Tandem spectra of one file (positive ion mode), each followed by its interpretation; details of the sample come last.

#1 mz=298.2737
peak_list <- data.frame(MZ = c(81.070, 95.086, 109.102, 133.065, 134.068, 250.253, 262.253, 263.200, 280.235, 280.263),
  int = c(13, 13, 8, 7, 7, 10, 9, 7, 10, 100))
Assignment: C18H36NO2+; most likely C18H35NO2 as [M+H]+. No structure assigned. Retention 264 s.
Peak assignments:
- 280.263 C18H34NO+ loss of H2O
- 262.253 C18H32N+ loss of 2 H2O
- 250.253 C17H32N+ loss of CH4O2
- 109.102 C8H13+
- 95.086 C7H11+
- 81.070 C6H9+

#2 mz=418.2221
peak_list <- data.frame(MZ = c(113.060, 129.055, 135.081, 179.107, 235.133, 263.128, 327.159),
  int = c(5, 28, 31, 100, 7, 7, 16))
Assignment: C23H32NO6+; most likely C23H28O6 as [M+NH4]+. No structure assigned. Retention 271 s.
Peak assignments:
- 327.159 C20H23O4+ loss of C3H9NO2
- 263.128 C15H19O4+
- 235.133 C14H19O3+
- 179.107 C11H15O2+
- 135.081 C9H11O+
- 129.055 C6H9O3+
- 113.060 C6H9O2+

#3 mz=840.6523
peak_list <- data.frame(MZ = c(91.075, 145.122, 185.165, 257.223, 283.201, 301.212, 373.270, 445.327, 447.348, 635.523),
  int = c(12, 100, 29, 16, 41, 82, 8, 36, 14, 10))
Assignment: Unassigned. Retention 306 s.

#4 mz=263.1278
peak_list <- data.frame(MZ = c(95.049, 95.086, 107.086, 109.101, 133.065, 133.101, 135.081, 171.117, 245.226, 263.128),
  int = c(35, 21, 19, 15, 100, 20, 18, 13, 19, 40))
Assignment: Ion formula C15H19O4+; adduct and structure open. Retention 320 s.
Peak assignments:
- 263.128 precursor
- 171.117 C13H15+ loss of C2H4O4
- 135.081 C9H11O+
- 133.101 C10H13+
- 133.065 C9H9O+
- 109.101 C8H13+
- 107.086 C8H11+
- 95.086 C7H11+
- 95.049 C6H7O+

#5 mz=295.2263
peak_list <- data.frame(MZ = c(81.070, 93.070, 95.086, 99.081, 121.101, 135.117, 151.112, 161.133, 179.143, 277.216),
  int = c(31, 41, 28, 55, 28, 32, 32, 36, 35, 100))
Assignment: C18H31O3+; most likely C18H30O3 as [M+H]+. No structure assigned. Retention 316 s.
Peak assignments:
- 277.216 C18H29O2+ loss of H2O
- 179.143 C12H19O+
- 161.133 C12H17+
- 151.112 C10H15O+
- 135.117 C10H15+
- 121.101 C9H13+
- 99.081 C6H11O+
- 95.086 C7H11+
- 93.070 C7H9+
- 81.070 C6H9+

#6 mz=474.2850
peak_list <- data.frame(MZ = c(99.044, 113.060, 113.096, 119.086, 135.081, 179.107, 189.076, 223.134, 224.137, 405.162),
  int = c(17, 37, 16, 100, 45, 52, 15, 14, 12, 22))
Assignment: C27H40NO6+; most likely C27H36O6 as [M+NH4]+. No structure assigned. Likely class: Benzene and substituted derivatives. Retention 295 s.
Peak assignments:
- 223.134 C13H19O3+
- 189.076 C8H13O5+
- 179.107 C11H15O2+
- 135.081 C9H11O+
- 119.086 C9H11+
- 113.096 C7H13O+
- 113.060 C6H9O2+
- 99.044 C5H7O2+

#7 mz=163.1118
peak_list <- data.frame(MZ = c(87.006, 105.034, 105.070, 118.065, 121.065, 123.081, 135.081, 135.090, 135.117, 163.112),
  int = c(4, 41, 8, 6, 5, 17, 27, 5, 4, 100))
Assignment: Ion formula C11H15O+; adduct and structure open. Retention 328 s.
Peak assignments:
- 163.112 precursor
- 135.117 C10H15+ loss of CO
- 135.081 C9H11O+ loss of C2H4
- 123.081 C8H11O+ loss of C3H4
- 121.065 C8H9O+ loss of C3H6
- 105.070 C8H9+ loss of C3H6O
- 105.034 C7H5O+ loss of C4H10

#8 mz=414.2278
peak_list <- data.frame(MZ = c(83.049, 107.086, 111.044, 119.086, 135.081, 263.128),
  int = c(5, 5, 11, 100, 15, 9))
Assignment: Ion formula C24H32NO5+; adduct and structure open. Retention 318 s.
Peak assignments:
- 263.128 C15H19O4+
- 135.081 C9H11O+
- 119.086 C9H11+
- 111.044 C6H7O2+
- 107.086 C8H11+
- 83.049 C5H7O+

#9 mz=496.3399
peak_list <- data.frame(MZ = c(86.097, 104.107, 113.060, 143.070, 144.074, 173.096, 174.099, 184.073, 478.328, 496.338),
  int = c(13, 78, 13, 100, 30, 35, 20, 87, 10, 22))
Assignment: Fragments are those of a lysophosphatidylcholine. Mass fits LPC 16:0, C24H50NO7P, as [M+H]+. The spectrum gives chain length, not branching or attachment site. Retention 302 s.
Peak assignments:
- 496.338 precursor
- 478.328 C24H49NO6P+ loss of H2O
- 184.073 C5H15NO4P+
- 173.096 C12H13O+
- 143.070 C7H11O3+
- 113.060 C6H9O2+
- 104.107 C5H14NO+
- 86.097 C5H12N+

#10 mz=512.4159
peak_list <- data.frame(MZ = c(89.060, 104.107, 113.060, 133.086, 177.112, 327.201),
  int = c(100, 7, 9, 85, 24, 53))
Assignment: C26H58NO8+; most likely C26H54O8 as [M+NH4]+. No structure assigned. Likely class: Organooxygen compounds. Retention 341 s.
Chance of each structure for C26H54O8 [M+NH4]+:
- Dodecylheptaglycol, CCCCCCCCCCCCOCCOCCOCCOCCOCCOCCOCCO 30%
- CCCCCCCCCCC(C)OCCOCCOCCOCCOCCOCCOCCO (in silico) 5%
- something else 65%
Peak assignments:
- 327.201 C14H31O8+
- 177.112 C8H17O4+
- 133.086 C6H13O3+
- 113.060 C6H9O2+
- 89.060 C4H9O2+

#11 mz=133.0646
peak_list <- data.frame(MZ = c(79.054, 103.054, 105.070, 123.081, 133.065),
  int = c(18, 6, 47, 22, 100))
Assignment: Ion formula C9H9O+; adduct and structure open. Likely class: Benzene and substituted derivatives. Retention 286 s.
Peak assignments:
- 133.065 precursor
- 105.070 C8H9+ loss of CO
- 103.054 C8H7+ loss of CH2O
- 79.054 C6H7+ loss of C3H2O

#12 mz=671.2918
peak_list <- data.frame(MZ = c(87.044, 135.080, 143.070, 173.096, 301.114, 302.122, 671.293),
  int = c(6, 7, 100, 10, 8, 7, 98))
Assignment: No confident match or formula. Retention 304 s.

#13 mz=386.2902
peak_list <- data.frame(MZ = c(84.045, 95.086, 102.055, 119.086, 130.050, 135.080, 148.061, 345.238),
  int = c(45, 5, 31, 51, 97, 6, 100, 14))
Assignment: [M+H]+ of C21H39NO5; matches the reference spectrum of CCCCCCCCCCCCCCCC(=O)NC(CCC(=O)O)C(=O)O. Chain isomers are possible. Retention 338 s.
Peak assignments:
- 148.061 C5H10NO4+
- 130.050 C5H8NO3+
- 102.055 C4H8NO2+
- 95.086 C7H11+
- 84.045 C4H6NO+

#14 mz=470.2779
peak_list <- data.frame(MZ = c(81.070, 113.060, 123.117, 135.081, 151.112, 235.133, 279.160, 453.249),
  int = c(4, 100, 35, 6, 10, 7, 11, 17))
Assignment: C24H40NO8+; most likely C24H36O8 as [M+NH4]+. No structure assigned. Retention 331 s.
Peak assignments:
- 453.249 C24H37O8+ loss of NH3
- 279.160 C16H23O4+
- 235.133 C14H19O3+
- 151.112 C10H15O+
- 135.081 C9H11O+
- 123.117 C9H15+
- 113.060 C6H9O2+
- 81.070 C6H9+

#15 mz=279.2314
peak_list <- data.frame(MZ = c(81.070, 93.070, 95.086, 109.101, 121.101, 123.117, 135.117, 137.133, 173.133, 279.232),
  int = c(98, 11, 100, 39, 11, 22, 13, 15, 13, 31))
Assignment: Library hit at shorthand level: FA 18:3 | C18H30O2 | [M+H]+. Double-bond position and branching are not determined. Retention 307 s.
Peak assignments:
- 279.232 precursor
- 137.133 C10H17+
- 135.117 C10H15+
- 123.117 C9H15+
- 121.101 C9H13+
- 109.101 C8H13+
- 95.086 C7H11+
- 93.070 C7H9+
- 81.070 C6H9+

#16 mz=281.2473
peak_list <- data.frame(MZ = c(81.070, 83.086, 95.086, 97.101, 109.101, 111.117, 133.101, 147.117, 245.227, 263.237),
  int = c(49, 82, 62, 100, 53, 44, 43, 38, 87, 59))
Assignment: Ion formula C18H33O2+; adduct and structure open. Retention 317 s.
Peak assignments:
- 263.237 C18H31O+ loss of H2O
- 245.227 C18H29+ loss of 2 H2O
- 147.117 C11H15+
- 133.101 C10H13+
- 111.117 C8H15+
- 109.101 C8H13+
- 97.101 C7H13+
- 95.086 C7H11+
- 83.086 C6H11+
- 81.070 C6H9+

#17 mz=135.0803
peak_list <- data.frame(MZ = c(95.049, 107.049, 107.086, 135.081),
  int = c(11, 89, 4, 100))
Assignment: Ion formula C9H11O+; adduct and structure open. Retention 296 s.
Peak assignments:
- 135.081 precursor
- 107.086 C8H11+ loss of CO
- 107.049 C7H7O+ loss of C2H4
- 95.049 C6H7O+ loss of C3H4

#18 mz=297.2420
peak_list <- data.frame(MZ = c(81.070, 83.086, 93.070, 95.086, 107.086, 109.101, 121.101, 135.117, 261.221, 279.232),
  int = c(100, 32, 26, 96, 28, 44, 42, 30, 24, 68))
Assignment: Ion formula C18H33O3+; adduct and structure open. Retention 340 s.
Peak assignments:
- 279.232 C18H31O2+ loss of H2O
- 261.221 C18H29O+ loss of 2 H2O
- 135.117 C10H15+
- 121.101 C9H13+
- 109.101 C8H13+
- 107.086 C8H11+
- 95.086 C7H11+
- 93.070 C7H9+
- 83.086 C6H11+
- 81.070 C6H9+

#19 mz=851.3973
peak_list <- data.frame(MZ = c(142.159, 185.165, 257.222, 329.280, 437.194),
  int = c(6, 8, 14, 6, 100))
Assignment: Unassigned. Retention 286 s.

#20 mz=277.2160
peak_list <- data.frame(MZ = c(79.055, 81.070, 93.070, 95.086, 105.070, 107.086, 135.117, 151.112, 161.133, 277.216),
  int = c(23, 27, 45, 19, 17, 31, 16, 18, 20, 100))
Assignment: Ion formula C18H29O2+; adduct and structure open. Retention 323 s.
Peak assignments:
- 277.216 precursor
- 161.133 C12H17+
- 151.112 C10H15O+
- 135.117 C10H15+
- 107.086 C8H11+
- 105.070 C8H9+
- 95.086 C7H11+
- 93.070 C7H9+
- 81.070 C6H9+
- 79.055 C6H7+

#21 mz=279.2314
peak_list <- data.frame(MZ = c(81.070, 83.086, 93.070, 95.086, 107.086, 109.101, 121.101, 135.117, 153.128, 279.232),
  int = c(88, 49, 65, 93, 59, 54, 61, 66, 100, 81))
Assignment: Ion formula C18H31O2+; adduct and structure open. Retention 336 s.
Peak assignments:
- 279.232 precursor
- 153.128 C10H17O+
- 135.117 C10H15+
- 121.101 C9H13+
- 109.101 C8H13+
- 107.086 C8H11+
- 95.086 C7H11+
- 93.070 C7H9+
- 83.086 C6H11+
- 81.070 C6H9+

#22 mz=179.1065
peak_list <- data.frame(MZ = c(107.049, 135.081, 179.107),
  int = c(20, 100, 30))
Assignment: Ion formula C11H15O2+; adduct and structure open. Possibly formed in the source. Retention 295 s.
Peak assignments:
- 179.107 precursor
- 135.081 C9H11O+ loss of C2H4O
- 107.049 C7H7O+ loss of C4H8O

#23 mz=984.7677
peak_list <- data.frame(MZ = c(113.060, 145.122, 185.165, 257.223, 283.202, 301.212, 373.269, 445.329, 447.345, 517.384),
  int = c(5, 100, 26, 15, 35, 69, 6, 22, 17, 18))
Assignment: Unassigned. Retention 339 s.

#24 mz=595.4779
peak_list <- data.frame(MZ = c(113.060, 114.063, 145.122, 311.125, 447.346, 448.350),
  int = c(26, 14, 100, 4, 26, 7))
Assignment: Not annotated. Retention 277 s.

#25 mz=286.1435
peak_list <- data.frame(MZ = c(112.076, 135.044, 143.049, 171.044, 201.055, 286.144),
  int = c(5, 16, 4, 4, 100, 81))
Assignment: Level 2: Piperine | C17H19NO3 | [M+H]+ | c1cc2c(cc1C=CC=CC(=O)N1CCCCC1)OCO2 No standard was run, so an isomer is possible. Retention 256 s.
Peak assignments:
- 286.144 precursor
- 201.055 C12H9O3+ from *C(=O)C=CC=Cc1ccc2c(c1)OCO2
- 171.044 C11H7O2+
- 143.049 C10H7O+
- 135.044 C8H7O2+
- 112.076 C6H10NO+ from *C(=O)N1CCCCC1

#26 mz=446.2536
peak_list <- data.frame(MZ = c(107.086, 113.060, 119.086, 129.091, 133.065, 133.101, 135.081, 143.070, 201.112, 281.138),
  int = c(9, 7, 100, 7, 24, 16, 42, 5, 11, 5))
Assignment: C25H36NO6+; most likely C25H32O6 as [M+NH4]+. No structure assigned. Retention 281 s.
Chance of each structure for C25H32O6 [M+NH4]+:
- Cc1ccc(C2OC3COC(c4ccc(C(C)C)cc4)OC3C(C(O)CO)O2)cc1C 19%
- Cc1ccc(C2OCC3OC(c4ccc(C(C)C)cc4)OC(C(O)CO)C3O2)cc1C 10%
- Cc1ccc(C2OC(C(O)CO)C3OC(c4ccc(C)c(C)c4)OC(C)C3O2)cc1C 5%
- something else 66%
Peak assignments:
- 281.138 C15H21O5+
- 201.112 C10H17O4+
- 143.070 C7H11O3+
- 135.081 C9H11O+
- 133.101 C10H13+
- 133.065 C9H9O+
- 129.091 C7H13O2+
- 119.086 C9H11+
- 113.060 C6H9O2+
- 107.086 C8H11+

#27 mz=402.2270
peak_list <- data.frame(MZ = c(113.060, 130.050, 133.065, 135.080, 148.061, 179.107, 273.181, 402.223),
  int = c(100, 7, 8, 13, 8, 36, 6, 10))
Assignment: C23H32NO5+; most likely C23H28O5 as [M+NH4]+. No structure assigned. Retention 304 s.
Chance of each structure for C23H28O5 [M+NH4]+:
- C=C(C)C(=O)OCCOc1ccc(C(C)(C)c2ccc(OCCO)cc2)cc1 (in silico) 20%
- something else 80%
Peak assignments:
- 179.107 C11H15O2+
- 135.080 C9H11O+
- 133.065 C9H9O+
- 113.060 C6H9O2+

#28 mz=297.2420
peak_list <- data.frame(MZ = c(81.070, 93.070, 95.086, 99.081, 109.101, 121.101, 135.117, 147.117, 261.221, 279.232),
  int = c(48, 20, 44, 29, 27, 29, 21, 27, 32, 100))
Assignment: Ion formula C18H33O3+; adduct and structure open. Retention 273 s.
Peak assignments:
- 279.232 C18H31O2+ loss of H2O
- 261.221 C18H29O+ loss of 2 H2O
- 147.117 C11H15+
- 135.117 C10H15+
- 121.101 C9H13+
- 109.101 C8H13+
- 99.081 C6H11O+
- 95.086 C7H11+
- 93.070 C7H9+
- 81.070 C6H9+

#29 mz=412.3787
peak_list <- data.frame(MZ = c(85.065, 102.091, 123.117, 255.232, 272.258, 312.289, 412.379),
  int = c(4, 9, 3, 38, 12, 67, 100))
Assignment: C25H50NO3+; most likely C25H49NO3 as [M+H]+. No structure assigned. Retention 310 s.
Chance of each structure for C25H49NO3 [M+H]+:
- CCCCCCCCCCCCCC(=O)OCCN1C(C)(C)CC(O)CC1(C)C (in silico) 18%
- something else 82%
Peak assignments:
- 412.379 precursor
- 312.289 C19H38NO2+
- 272.258 C16H34NO2+
- 255.232 C16H31O2+
- 123.117 C9H15+
- 102.091 C5H12NO+
- 85.065 C5H9O+

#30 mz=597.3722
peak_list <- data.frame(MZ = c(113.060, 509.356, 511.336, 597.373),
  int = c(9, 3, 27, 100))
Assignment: No confident match or formula. Retention 279 s.

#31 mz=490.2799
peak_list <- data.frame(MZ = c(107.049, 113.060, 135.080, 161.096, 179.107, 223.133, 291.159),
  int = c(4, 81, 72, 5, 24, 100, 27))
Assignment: C27H40NO7+; most likely C27H36O7 as [M+NH4]+. No structure assigned. Retention 295 s.
Peak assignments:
- 291.159 C17H23O4+
- 223.133 C13H19O3+
- 179.107 C11H15O2+
- 161.096 C11H13O+
- 135.080 C9H11O+
- 113.060 C6H9O2+
- 107.049 C7H7O+

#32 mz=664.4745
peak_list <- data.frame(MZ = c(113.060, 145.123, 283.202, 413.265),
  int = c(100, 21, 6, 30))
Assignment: Unassigned. Retention 297 s.

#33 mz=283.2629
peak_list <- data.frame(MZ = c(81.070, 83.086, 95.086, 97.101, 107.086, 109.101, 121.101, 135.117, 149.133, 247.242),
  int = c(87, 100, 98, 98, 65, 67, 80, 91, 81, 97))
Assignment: Ion formula C18H35O2+; adduct and structure open. Retention 339 s.
Peak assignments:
- 247.242 C18H31+ loss of 2 H2O
- 149.133 C11H17+
- 135.117 C10H15+
- 121.101 C9H13+
- 109.101 C8H13+
- 107.086 C8H11+
- 97.101 C7H13+
- 95.086 C7H11+
- 83.086 C6H11+
- 81.070 C6H9+

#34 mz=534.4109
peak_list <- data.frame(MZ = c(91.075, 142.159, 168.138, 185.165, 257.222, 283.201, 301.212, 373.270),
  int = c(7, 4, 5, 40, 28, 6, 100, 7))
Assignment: Unknown. Retention 304 s.

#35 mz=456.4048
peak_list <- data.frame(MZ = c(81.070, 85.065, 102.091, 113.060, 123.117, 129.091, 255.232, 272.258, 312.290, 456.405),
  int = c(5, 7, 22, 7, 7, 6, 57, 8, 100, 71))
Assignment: Ion formula C27H54NO4+; adduct and structure open. Retention 310 s.
Peak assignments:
- 456.405 precursor
- 312.290 C19H38NO2+
- 272.258 C16H34NO2+
- 255.232 C16H31O2+
- 129.091 C7H13O2+
- 123.117 C9H15+
- 113.060 C6H9O2+
- 102.091 C5H12NO+
- 85.065 C5H9O+
- 81.070 C6H9+

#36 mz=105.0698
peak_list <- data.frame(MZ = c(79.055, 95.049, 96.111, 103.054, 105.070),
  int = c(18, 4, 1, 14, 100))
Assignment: Ion formula C8H9+; adduct and structure open. Retention 307 s.
Peak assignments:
- 105.070 precursor
- 79.055 C6H7+ loss of C2H2

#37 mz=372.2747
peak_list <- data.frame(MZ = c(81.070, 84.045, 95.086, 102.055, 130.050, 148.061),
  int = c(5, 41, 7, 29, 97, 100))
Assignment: C20H38NO5+; most likely C20H37NO5 as [M+H]+. No structure assigned. Likely class: Carboxylic acids and derivatives. Retention 317 s.
Chance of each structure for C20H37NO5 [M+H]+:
- 2-(pentadecanoylamino)pentanedioic acid, CCCCCCCCCCCCCCC(=O)NC(CCC(=O)O)C(=O)O (in silico) 10%
- something else 90%
Peak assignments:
- 148.061 C5H10NO4+
- 130.050 C5H8NO3+
- 102.055 C4H8NO2+
- 95.086 C7H11+
- 84.045 C4H6NO+
- 81.070 C6H9+

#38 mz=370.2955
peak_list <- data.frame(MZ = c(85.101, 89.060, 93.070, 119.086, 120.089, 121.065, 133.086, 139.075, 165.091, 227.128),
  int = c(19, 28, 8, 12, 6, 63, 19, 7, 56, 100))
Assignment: C21H40NO4+; most likely C21H36O4 as [M+NH4]+. No structure assigned. Likely class: Phenol ethers. Retention 338 s.
Chance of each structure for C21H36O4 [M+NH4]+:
- CCCCCCC(C)(C)c1ccc(OCCOCCOCCO)cc1 29%
- something else 71%
Peak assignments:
- 227.128 C12H19O4+
- 165.091 C10H13O2+
- 139.075 C8H11O2+
- 121.065 C8H9O+
- 119.086 C9H11+
- 93.070 C7H9+
- 85.101 C6H13+

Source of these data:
Species: Homo sapiens
MS platform: Q Exactive
Extract: methanol-water (1:1)
Material: tooth powder
Method: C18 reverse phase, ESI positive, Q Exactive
Clinical group: no disease reported
Data set: phase2 1000 teeth
MassIVE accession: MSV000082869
